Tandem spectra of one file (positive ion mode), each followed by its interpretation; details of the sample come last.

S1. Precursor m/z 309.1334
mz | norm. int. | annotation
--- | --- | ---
309.1319 | 100.0 | precursor
291.1591 | 16.4 | 
291.1229 | 31.3 | C16H19O5+
263.1280 | 25.9 | C15H19O4+
249.1105 | 17.8 | 
245.1170 | 28.7 | C15H17O3+
231.1010 | 21.5 | C14H15O3+
217.1220 | 21.6 | C14H17O2+
203.1063 | 29.4 | C13H15O2+
189.0907 | 19.0 | C12H13O2+
175.1118 | 17.5 | C12H15O+
161.0961 | 16.6 | C11H13O+
123.0804 | 15.6 | 
117.0910 | 24.9 | C6H13O2+
Result: Likely formula C16H20O6 ([M+H]+, ion C16H21O6+). RT = 3.8 min

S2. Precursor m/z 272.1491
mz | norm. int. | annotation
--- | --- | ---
255.1226 | 39.6 | C13H19O5+
237.1121 | 9.9 | C13H17O4+
219.1015 | 9.3 | C13H15O3+
209.1171 | 20.9 | C12H17O3+
191.1065 | 6.0 | C12H15O2+
173.0960 | 5.2 | C12H13O+
167.1066 | 90.7 | C10H15O2+
149.0961 | 4.1 | C10H13O+
139.1116 | 14.1 | C9H15O+
127.0753 | 4.6 | C7H11O2+
123.1167 | 9.9 | C9H15+
121.1011 | 10.0 | 
111.0440 | 100.0 | C6H7O2+
109.0648 | 12.7 | C7H9O+
Result: Likely formula C13H18O5 ([M+NH4]+, ion C13H22NO5+). RT = 3.6 min

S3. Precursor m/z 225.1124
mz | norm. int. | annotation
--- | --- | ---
225.1120 | 19.6 | precursor
207.1015 | 16.6 | C12H15O3+
183.1015 | 22.4 | C10H15O3+
179.1066 | 15.6 | C11H15O2+
165.0910 | 100.0 | C10H13O2+
153.0546 | 20.8 | C8H9O3+
147.0804 | 15.7 | C10H11O+
137.0961 | 25.0 | C9H13O+
125.0597 | 26.3 | C7H9O2+
123.0804 | 35.4 | 
121.1012 | 14.2 | 
119.0855 | 14.4 | C9H11+
113.0596 | 12.5 | 
111.0440 | 55.0 | C6H7O2+
Result: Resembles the [M+H-H2O]+ spectrum of methyl 2-ethyl-4-[(3R,4R,5S)-5-hydroxy-4,5-dimethyl-2-oxooxolan-3-yl]-2-methyl-3-oxobutanoate (CCC(C)(C(=O)CC1C(=O)OC(C)(O)C1C)C(=O)OC, m/z 269.1384); the precursor differs by -C2H4O. 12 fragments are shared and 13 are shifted. Ion formula C12H17O4+. The formula is firmer than the structure. RT = 3.6 min

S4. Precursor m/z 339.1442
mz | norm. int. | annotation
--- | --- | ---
339.1423 | 100.0 | precursor
321.1336 | 46.3 | C17H21O6+
303.1230 | 35.8 | C17H19O5+
293.1384 | 28.0 | C16H21O5+
279.1229 | 25.2 | C15H19O5+
275.1279 | 41.9 | C16H19O4+
261.1123 | 30.9 | C15H17O4+
257.1175 | 24.4 | C16H17O3+
233.1170 | 32.3 | C14H17O3+
229.1226 | 25.2 | C15H17O2+
219.1013 | 24.6 | C13H15O3+
215.1069 | 32.3 | C14H15O2+
187.1113 | 25.1 | C13H15O+
173.0960 | 28.6 | C12H13O+
Result: Ion formula C17H23O7+; adduct and structure open. RT = 3.8 min

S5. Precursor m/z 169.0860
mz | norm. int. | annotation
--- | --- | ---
169.0858 | 12.9 | precursor
151.0389 | 26.5 | 
141.0909 | 9.1 | 
137.0596 | 8.7 | C8H9O2+
127.0752 | 6.5 | C7H11O2+
123.0803 | 22.9 | 
111.0439 | 13.3 | C6H7O2+
109.0647 | 100.0 | C7H9O+
109.0284 | 5.7 | 
99.0804 | 5.6 | 
81.0700 | 43.3 | C6H9+
79.0543 | 7.9 | C6H7+
Result: Level 3: related to the [M+H-H2O]+ ion of Vanylglycol, COc1cc(C(O)CO)ccc1O, with +H2 (+2.0157 Da). (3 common, 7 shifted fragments) Ion formula C9H13O3+. The link is tentative. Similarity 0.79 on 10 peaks. RT = 3.8 min

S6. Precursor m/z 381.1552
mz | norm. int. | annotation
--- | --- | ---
381.1532 | 100.0 | precursor
363.1447 | 43.0 | C19H23O7+
345.1332 | 27.8 | C19H21O6+
335.1496 | 22.0 | C18H23O6+
317.1387 | 38.8 | C18H21O5+
303.1232 | 30.9 | C17H19O5+
299.1279 | 22.3 | C18H19O4+
285.1121 | 24.9 | C17H17O4+
275.1278 | 27.9 | C16H19O4+
271.1331 | 24.4 | C17H19O3+
257.1171 | 29.4 | C16H17O3+
243.1015 | 21.9 | C15H15O3+
229.1223 | 25.8 | C15H17O2+
164.0706 | 27.2 | 
Result: Likely formula C19H24O8 ([M+H]+, ion C19H25O8+). RT = 3.8 min

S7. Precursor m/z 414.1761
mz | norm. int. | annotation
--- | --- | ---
397.1471 | 51.7 | 
379.1762 | 36.2 | 
379.1378 | 100.0 | C19H23O8+
361.1651 | 41.2 | 
361.1272 | 58.8 | C19H21O7+
351.1433 | 55.2 | C18H23O7+
347.1115 | 33.1 | C18H19O7+
333.1327 | 62.2 | C18H21O6+
319.1172 | 46.7 | C17H19O6+
315.1219 | 32.4 | C18H19O5+
301.1064 | 36.8 | C17H17O5+
291.1222 | 28.2 | C16H19O5+
287.1271 | 36.2 | C17H19O4+
273.1116 | 35.9 | C16H17O4+
Result: Likely formula C19H24O9 ([M+NH4]+, ion C19H28NO9+). RT = 3.7 min

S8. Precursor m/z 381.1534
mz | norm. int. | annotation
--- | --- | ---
381.1540 | 100.0 | precursor
363.1456 | 52.8 | C19H23O7+
345.1337 | 35.2 | C19H21O6+
335.1501 | 24.3 | C18H23O6+
317.1387 | 46.4 | C18H21O5+
303.1235 | 32.3 | C17H19O5+
299.1282 | 32.0 | C18H19O4+
285.1125 | 28.5 | C17H17O4+
275.1284 | 25.9 | C16H19O4+
271.1333 | 34.1 | C17H19O3+
257.1167 | 36.7 | C16H17O3+
243.1382 | 24.9 | C16H19O2+
229.1220 | 29.5 | C15H17O2+
215.1070 | 26.8 | C14H15O2+
Result: Likely formula C19H24O8 ([M+H]+, ion C19H25O8+). RT = 3.6 min

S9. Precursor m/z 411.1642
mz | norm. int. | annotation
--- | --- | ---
411.1647 | 100.0 | precursor
393.1553 | 56.4 | C20H25O8+
375.1445 | 46.4 | C20H23O7+
365.1620 | 36.0 | 
347.1494 | 55.8 | C19H23O6+
333.1349 | 43.5 | C18H21O6+
329.1389 | 48.6 | C19H21O5+
315.1232 | 46.6 | C18H19O5+
301.1437 | 44.7 | C18H21O4+
287.1280 | 53.5 | C17H19O4+
269.1176 | 46.0 | C17H17O3+
255.1018 | 39.4 | 
241.1228 | 34.5 | C16H17O2+
227.1076 | 34.9 | C15H15O2+
Result: Likely formula C20H26O9 ([M+H]+, ion C20H27O9+). RT = 3.7 min

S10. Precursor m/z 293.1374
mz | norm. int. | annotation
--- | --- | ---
293.1369 | 100.0 | precursor
275.1284 | 26.7 | C16H19O4+
247.1322 | 21.8 | C15H19O3+
233.1147 | 13.0 | 
229.1223 | 15.6 | C15H17O2+
215.1065 | 16.7 | C14H15O2+
205.1215 | 13.1 | C13H17O2+
205.0848 | 12.3 | 
189.0903 | 10.7 | C12H13O2+
187.1118 | 19.8 | C13H15O+
173.0962 | 12.2 | C12H13O+
159.1169 | 14.8 | C12H15+
145.1012 | 16.6 | C11H13+
123.0804 | 12.6 | 
Result: Ion formula C16H21O5+; adduct and structure open. RT = 3.8 min

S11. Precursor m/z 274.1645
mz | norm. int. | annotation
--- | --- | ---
257.1382 | 27.1 | C13H21O5+
239.1277 | 100.0 | C13H19O4+
221.1172 | 58.2 | C13H17O3+
211.1328 | 36.8 | C12H19O3+
203.1065 | 16.8 | C13H15O2+
193.1222 | 73.2 | C12H17O2+
175.1116 | 24.5 | C12H15O+
151.1117 | 16.8 | C10H15O+
147.1167 | 14.0 | C11H15+
113.0596 | 57.6 | C6H9O2+
111.0804 | 50.6 | C7H11O+
111.0440 | 41.3 | C6H7O2+
109.0648 | 14.9 | C7H9O+
101.0597 | 34.1 | C5H9O2+
Result: Likely formula C13H20O5 ([M+NH4]+, ion C13H24NO5+). RT = 3.7 min.
Candidates for C13H20O5 [M+NH4]+, with the chance of each: CC1CC(C)(C2OC(=O)C(C)C(O)C2C)OC1=O: 0.34 | CC(=O)C1(C)CC2(O)CC(C)(C(C)=O)OC2(C)O1: 0.08 | something else: 0.58

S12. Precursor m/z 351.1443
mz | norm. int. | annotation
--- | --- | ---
351.1428 | 100.0 | precursor
333.1712 | 12.1 | 
333.1345 | 27.2 | C18H21O6+
315.1230 | 16.0 | C18H19O5+
305.1385 | 25.0 | C17H21O5+
287.1280 | 25.7 | C17H19O4+
273.1132 | 14.6 | C16H17O4+
269.1183 | 12.0 | C17H17O3+
259.1331 | 16.1 | C16H19O3+
245.1166 | 16.4 | C15H17O3+
241.1224 | 14.6 | C16H17O2+
227.1069 | 16.9 | C15H15O2+
199.1115 | 13.2 | C14H15O+
171.1171 | 12.1 | C13H15+
Result: Ion formula C18H23O7+; adduct and structure open. RT = 3.7 min

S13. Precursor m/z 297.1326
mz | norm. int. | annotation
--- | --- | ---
297.1327 | 100.0 | precursor
279.1230 | 58.0 | C15H19O5+
251.1269 | 38.1 | C14H19O4+
237.1100 | 38.5 | 
233.1173 | 45.1 | C14H17O3+
219.1016 | 57.5 | C13H15O3+
191.1066 | 60.6 | C12H15O2+
177.0910 | 38.4 | C11H13O2+
173.0961 | 38.0 | C12H13O+
169.0862 | 33.2 | C9H13O3+
149.0960 | 35.8 | C10H13O+
123.0805 | 40.9 | 
111.0440 | 39.0 | C6H7O2+
109.0648 | 42.4 | C7H9O+
Result: Likely formula C15H20O6 ([M+H]+, ion C15H21O6+). RT = 3.8 min

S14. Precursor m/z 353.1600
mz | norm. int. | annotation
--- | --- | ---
353.1589 | 100.0 | precursor
335.1501 | 50.6 | C18H23O6+
317.1390 | 38.0 | C18H21O5+
307.1551 | 28.5 | C17H23O5+
307.1177 | 27.9 | C16H19O6+
289.1435 | 49.0 | C17H21O4+
275.1283 | 28.6 | C16H19O4+
271.1332 | 34.9 | C17H19O3+
243.1380 | 30.7 | C16H19O2+
229.1223 | 35.3 | C15H17O2+
215.1065 | 28.1 | C14H15O2+
201.0911 | 26.7 | C13H13O2+
187.1120 | 27.2 | C13H15O+
173.0961 | 27.8 | C12H13O+
Result: Likely formula C18H24O7 ([M+H]+, ion C18H25O7+). RT = 3.6 min

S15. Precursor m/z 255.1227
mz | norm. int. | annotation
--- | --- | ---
255.1221 | 5.1 | precursor
237.1119 | 4.4 | C13H17O4+
219.1016 | 6.0 | C13H15O3+
209.1171 | 7.4 | C12H17O3+
191.1065 | 5.9 | C12H15O2+
173.0961 | 6.3 | C12H13O+
167.1066 | 45.4 | C10H15O2+
149.0961 | 6.8 | C10H13O+
139.1117 | 13.2 | C9H15O+
123.1167 | 8.9 | C9H15+
123.0804 | 4.6 | 
121.1011 | 12.4 | 
111.0440 | 100.0 | C6H7O2+
109.0648 | 11.7 | C7H9O+
Result: Ion formula C13H19O5+; adduct and structure open. RT = 3.6 min

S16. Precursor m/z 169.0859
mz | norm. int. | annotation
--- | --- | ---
169.0859 | 16.9 | precursor
151.0753 | 6.3 | C9H11O2+
141.0909 | 6.2 | C8H13O2+
137.0597 | 15.6 | C8H9O2+
127.0753 | 18.8 | C7H11O2+
123.0804 | 44.7 | 
111.0440 | 11.7 | C6H7O2+
109.0648 | 100.0 | C7H9O+
99.0804 | 4.2 | C6H11O+
95.0855 | 4.5 | C7H11+
81.0700 | 37.9 | C6H9+
79.0544 | 6.4 | C6H7+
Result: Ion formula C9H13O3+; adduct and structure open. RT = 3.6 min

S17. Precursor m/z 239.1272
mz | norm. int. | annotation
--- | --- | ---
239.1265 | 50.3 | precursor
221.1171 | 40.4 | C13H17O3+
193.1223 | 37.2 | C12H17O2+
181.0859 | 100.0 | C10H13O3+
179.1066 | 97.7 | C11H15O2+
175.1118 | 39.1 | C12H15O+
163.0754 | 71.3 | C10H11O2+
161.0961 | 44.5 | C11H13O+
151.1117 | 33.7 | C10H15O+
139.0754 | 36.6 | C8H11O2+
137.0961 | 44.5 | C9H13O+
133.1011 | 33.3 | C10H13+
123.0804 | 38.2 | 
111.0441 | 39.6 | C6H7O2+
Result: Ion formula C13H19O4+; adduct and structure open. RT = 3.9 min

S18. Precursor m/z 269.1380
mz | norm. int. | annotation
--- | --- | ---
269.1378 | 6.5 | precursor
251.1275 | 10.6 | C14H19O4+
233.1174 | 5.8 | C14H17O3+
205.1223 | 11.8 | C13H17O2+
187.1117 | 13.2 | C13H15O+
165.0910 | 100.0 | C10H13O2+
163.1118 | 7.7 | C11H15O+
147.0804 | 6.0 | C10H11O+
125.0598 | 7.5 | C7H9O2+
123.0804 | 26.0 | 
121.1012 | 8.0 | 
111.0441 | 8.5 | C6H7O2+
109.0648 | 6.2 | C7H9O+
101.0597 | 8.3 | C5H9O2+
Result: Ion formula C14H21O5+; adduct and structure open. RT = 3.6 min

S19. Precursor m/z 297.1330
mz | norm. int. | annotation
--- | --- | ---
297.1317 | 100.0 | precursor
279.1228 | 61.0 | C15H19O5+
251.1275 | 49.1 | C14H19O4+
233.1175 | 47.7 | C14H17O3+
219.1017 | 56.7 | C13H15O3+
209.1170 | 53.1 | C12H17O3+
191.1067 | 55.2 | C12H15O2+
173.0962 | 52.3 | C12H13O+
169.0862 | 54.7 | C9H13O3+
167.1068 | 59.4 | C10H15O2+
139.0754 | 54.2 | C8H11O2+
123.0805 | 48.3 | 
111.0441 | 67.3 | C6H7O2+
109.0648 | 69.5 | C7H9O+
Result: Ion formula C15H21O6+; adduct and structure open. RT = 3.7 min

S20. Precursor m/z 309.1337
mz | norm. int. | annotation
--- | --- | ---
309.1330 | 100.0 | precursor
291.1237 | 36.3 | C16H19O5+
273.1122 | 22.6 | C16H17O4+
263.1281 | 26.0 | C15H19O4+
249.1103 | 17.9 | 
245.1171 | 33.8 | C15H17O3+
231.1008 | 25.2 | C14H15O3+
217.1223 | 26.8 | C14H17O2+
203.1064 | 33.7 | C13H15O2+
189.0909 | 23.5 | C12H13O2+
175.1117 | 20.6 | C12H15O+
161.0961 | 22.3 | C11H13O+
157.1012 | 20.9 | C12H13+
123.0804 | 19.3 | 
Result: Ion formula C16H21O6+; adduct and structure open. RT = 3.6 min

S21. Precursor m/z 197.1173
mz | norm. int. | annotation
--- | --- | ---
197.1170 | 22.6 | precursor
179.1066 | 15.0 | C11H15O2+
161.0961 | 5.5 | C11H13O+
155.1066 | 27.1 | C9H15O2+
139.0753 | 28.3 | C8H11O2+
137.0961 | 74.5 | C9H13O+
137.0600 | 6.7 | C8H9O2+
123.0804 | 9.0 | 
113.0960 | 10.0 | C7H13O+
113.0596 | 5.5 | C6H9O2+
109.1012 | 19.4 | C8H13+
109.0648 | 6.1 | C7H9O+
97.0648 | 10.1 | C6H9O+
95.0855 | 100.0 | C7H11+
Result: Ion formula C11H17O3+; adduct and structure open. RT = 3.9 min

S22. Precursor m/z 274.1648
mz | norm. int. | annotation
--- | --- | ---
257.1384 | 45.9 | C13H21O5+
239.1279 | 72.8 | C13H19O4+
221.1173 | 45.1 | C13H17O3+
211.1329 | 48.4 | C12H19O3+
193.1223 | 75.6 | C12H17O2+
175.1117 | 21.9 | C12H15O+
169.1223 | 32.5 | C10H17O2+
151.1118 | 21.7 | C10H15O+
147.1167 | 13.4 | C11H15+
113.0597 | 100.0 | C6H9O2+
111.0804 | 41.9 | C7H11O+
111.0441 | 30.1 | C6H7O2+
109.0648 | 15.3 | C7H9O+
101.0597 | 36.2 | C5H9O2+
Result: Likely formula C13H20O5 ([M+NH4]+, ion C13H24NO5+). RT = 3.8 min.
Candidates for C13H20O5 [M+NH4]+, with the chance of each: CC1CC(C)(C2OC(=O)C(C)C(O)C2C)OC1=O: 0.34 | CC(=O)C1(C)CC2(O)CC(C)(C(C)=O)OC2(C)O1: 0.08 | something else: 0.58

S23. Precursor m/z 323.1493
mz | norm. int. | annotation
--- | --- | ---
323.1486 | 100.0 | precursor
305.1386 | 32.8 | C17H21O5+
305.1025 | 19.2 | 
287.1280 | 18.2 | C17H19O4+
277.1431 | 34.8 | C16H21O4+
259.1333 | 23.8 | C16H19O3+
245.1171 | 18.9 | C15H17O3+
231.1369 | 14.7 | 
217.1223 | 20.5 | C14H17O2+
217.0858 | 14.4 | C13H13O3+
203.1066 | 17.0 | C13H15O2+
171.1168 | 14.4 | C13H15+
157.1012 | 16.6 | C12H13+
123.0804 | 14.5 | 
Result: Ion formula C17H23O6+; adduct and structure open. RT = 3.7 min

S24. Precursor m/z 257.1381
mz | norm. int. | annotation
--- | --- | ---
257.1370 | 23.3 | precursor
239.1277 | 36.7 | C13H19O4+
221.1172 | 56.9 | C13H17O3+
211.1327 | 31.0 | C12H19O3+
203.1065 | 24.3 | C13H15O2+
193.1223 | 97.1 | C12H17O2+
175.1117 | 53.6 | C12H15O+
151.1117 | 49.7 | C10H15O+
147.1167 | 29.7 | C11H15+
113.0596 | 100.0 | C6H9O2+
111.0804 | 79.2 | C7H11O+
111.0440 | 75.9 | C6H7O2+
109.0648 | 24.8 | C7H9O+
101.0597 | 81.0 | C5H9O2+
Result: Ion formula C13H21O5+; adduct and structure open. RT = 3.7 min

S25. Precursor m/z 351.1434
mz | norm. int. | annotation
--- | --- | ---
351.1424 | 100.0 | precursor
333.1704 | 15.0 | 
333.1341 | 23.9 | C18H21O6+
315.1227 | 14.2 | C18H19O5+
305.1387 | 25.2 | C17H21O5+
291.1223 | 24.0 | C16H19O5+
287.1641 | 15.4 | 
287.1282 | 22.5 | C17H19O4+
273.1124 | 17.0 | C16H17O4+
259.1330 | 14.6 | C16H19O3+
245.1170 | 19.0 | C15H17O3+
241.1223 | 15.6 | C16H17O2+
227.1067 | 16.6 | C15H15O2+
199.1117 | 13.7 | C14H15O+
Result: Ion formula C18H23O7+; adduct and structure open. RT = 3.9 min

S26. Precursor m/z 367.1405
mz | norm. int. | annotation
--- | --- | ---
367.1376 | 100.0 | precursor
349.1662 | 28.6 | 
349.1285 | 36.3 | C18H21O7+
331.1542 | 25.9 | 
321.1333 | 27.5 | C17H21O6+
303.1595 | 27.4 | 
303.1231 | 32.0 | C17H19O5+
289.1080 | 25.0 | C16H17O5+
275.1282 | 25.9 | C16H19O4+
261.1126 | 26.0 | C15H17O4+
257.1175 | 29.2 | C16H17O3+
243.1015 | 29.5 | C15H15O3+
215.1070 | 34.7 | C14H15O2+
109.0649 | 25.2 | C7H9O+
Result: Likely formula C18H22O8 ([M+H]+, ion C18H23O8+). RT = 3.7 min

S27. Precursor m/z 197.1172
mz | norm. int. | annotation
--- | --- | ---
197.1170 | 90.3 | precursor
179.1065 | 100.0 | C11H15O2+
161.0960 | 29.9 | C11H13O+
151.1117 | 7.0 | C10H15O+
137.0960 | 9.7 | C9H13O+
135.1167 | 52.3 | C10H15+
133.1011 | 36.1 | C10H13+
109.1011 | 6.5 | C8H13+
109.0647 | 7.3 | C7H9O+
107.0855 | 37.1 | C8H11+
105.0698 | 7.6 | C8H9+
95.0855 | 6.0 | C7H11+
93.0698 | 11.0 | C7H9+
85.0284 | 9.4 | 
Result: [M+H]+, C11H16O3, CC1(C)CC(O)CC2(C)OC(=O)C=C12, Loliolide [level 2] Isomers are not excluded. RT = 3.7 min

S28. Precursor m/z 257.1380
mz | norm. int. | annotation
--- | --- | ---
221.1174 | 52.5 | C13H17O3+
193.1224 | 50.0 | C12H17O2+
181.0859 | 100.0 | C10H13O3+
179.1066 | 55.6 | C11H15O2+
175.1118 | 45.8 | C12H15O+
165.0911 | 38.9 | C10H13O2+
161.0960 | 32.7 | C11H13O+
137.0961 | 34.5 | C9H13O+
123.0804 | 37.4 | 
113.0597 | 42.6 | C6H9O2+
111.0441 | 63.2 | C6H7O2+
109.1012 | 32.7 | C8H13+
109.0648 | 41.2 | C7H9O+
97.0648 | 37.3 | C6H9O+
Result: Ion formula C13H21O5+; adduct and structure open. RT = 3.9 min

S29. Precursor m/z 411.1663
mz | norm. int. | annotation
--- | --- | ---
411.1664 | 100.0 | precursor
393.1540 | 75.7 | C20H25O8+
375.1443 | 70.6 | C20H23O7+
365.1599 | 41.8 | C19H25O7+
347.1496 | 67.7 | C19H23O6+
333.1341 | 69.6 | C18H21O6+
329.1383 | 53.5 | C19H21O5+
315.1229 | 63.8 | C18H19O5+
301.1437 | 50.9 | C18H21O4+
287.1279 | 60.8 | C17H19O4+
273.1124 | 53.9 | C16H17O4+
269.1174 | 56.5 | C17H17O3+
245.1179 | 41.5 | C15H17O3+
241.1228 | 44.7 | C16H17O2+
Result: Likely formula C20H26O9 ([M+H]+, ion C20H27O9+). RT = 3.7 min

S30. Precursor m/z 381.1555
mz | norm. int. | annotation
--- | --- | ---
381.1537 | 100.0 | precursor
363.1449 | 52.2 | C19H23O7+
345.1335 | 37.6 | C19H21O6+
335.1493 | 29.0 | C18H23O6+
317.1385 | 45.9 | C18H21O5+
303.1234 | 31.0 | C17H19O5+
299.1281 | 27.5 | C18H19O4+
285.1123 | 26.8 | C17H17O4+
275.1281 | 23.5 | C16H19O4+
271.1330 | 34.4 | C17H19O3+
257.1176 | 33.3 | C16H17O3+
229.1221 | 29.9 | C15H17O2+
215.1066 | 25.2 | C14H15O2+
187.1116 | 22.3 | C13H15O+
Result: Likely formula C19H24O8 ([M+H]+, ion C19H25O8+). RT = 3.7 min

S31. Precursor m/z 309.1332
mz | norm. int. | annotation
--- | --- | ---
309.1318 | 100.0 | precursor
291.1593 | 12.2 | 
291.1233 | 20.4 | C16H19O5+
263.1281 | 17.8 | C15H19O4+
245.1174 | 20.0 | C15H17O3+
231.1012 | 15.0 | C14H15O3+
217.1222 | 16.0 | C14H17O2+
203.1064 | 18.8 | C13H15O2+
189.0905 | 12.5 | C12H13O2+
175.1116 | 13.0 | C12H15O+
161.0961 | 12.7 | C11H13O+
133.1013 | 18.1 | C10H13+
123.0805 | 12.5 | 
117.0910 | 21.4 | C6H13O2+
Result: Ion formula C16H21O6+; adduct and structure open. RT = 3.9 min

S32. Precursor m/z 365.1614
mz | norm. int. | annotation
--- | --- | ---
365.1591 | 100.0 | precursor
347.1497 | 46.4 | C19H23O6+
329.1390 | 26.4 | C19H21O5+
319.1544 | 28.3 | C18H23O5+
301.1438 | 40.1 | C18H21O4+
287.1283 | 24.2 | C17H19O4+
283.1335 | 22.8 | C18H19O3+
273.1484 | 22.7 | C17H21O3+
259.1331 | 22.0 | C16H19O3+
255.1383 | 21.5 | C17H19O2+
241.1224 | 28.4 | C16H17O2+
227.1069 | 22.0 | C15H15O2+
213.1273 | 19.7 | C15H17O+
199.1116 | 19.6 | C14H15O+
Result: Likely formula C19H24O7 ([M+H]+, ion C19H25O7+). RT = 3.9 min

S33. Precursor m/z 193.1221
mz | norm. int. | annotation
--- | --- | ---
193.1217 | 19.2 | precursor
175.1117 | 18.5 | C12H15O+
151.1118 | 100.0 | C10H15O+
151.0757 | 7.4 | C9H11O2+
147.1168 | 21.6 | C11H15+
147.0804 | 7.0 | C10H11O+
133.1011 | 12.0 | C10H13+
123.1168 | 15.4 | C9H15+
123.0805 | 10.1 | 
121.1011 | 7.2 | 
119.0856 | 11.4 | C9H11+
111.0440 | 6.3 | C6H7O2+
107.0855 | 16.6 | C8H11+
105.0699 | 8.9 | C8H9+
Result: Ion formula C12H17O2+; adduct and structure open. RT = 3.7 min

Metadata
Source given for the study: environmental samples
Acquired on: Q Exactive
Preparation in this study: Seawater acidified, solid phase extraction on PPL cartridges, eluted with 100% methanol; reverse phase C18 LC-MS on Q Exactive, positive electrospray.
Extract: solid phase extraction (PPL), methanol
Method: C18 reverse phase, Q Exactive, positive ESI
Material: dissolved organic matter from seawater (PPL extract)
Project: Lab ETNP 2017 and 2018
Repository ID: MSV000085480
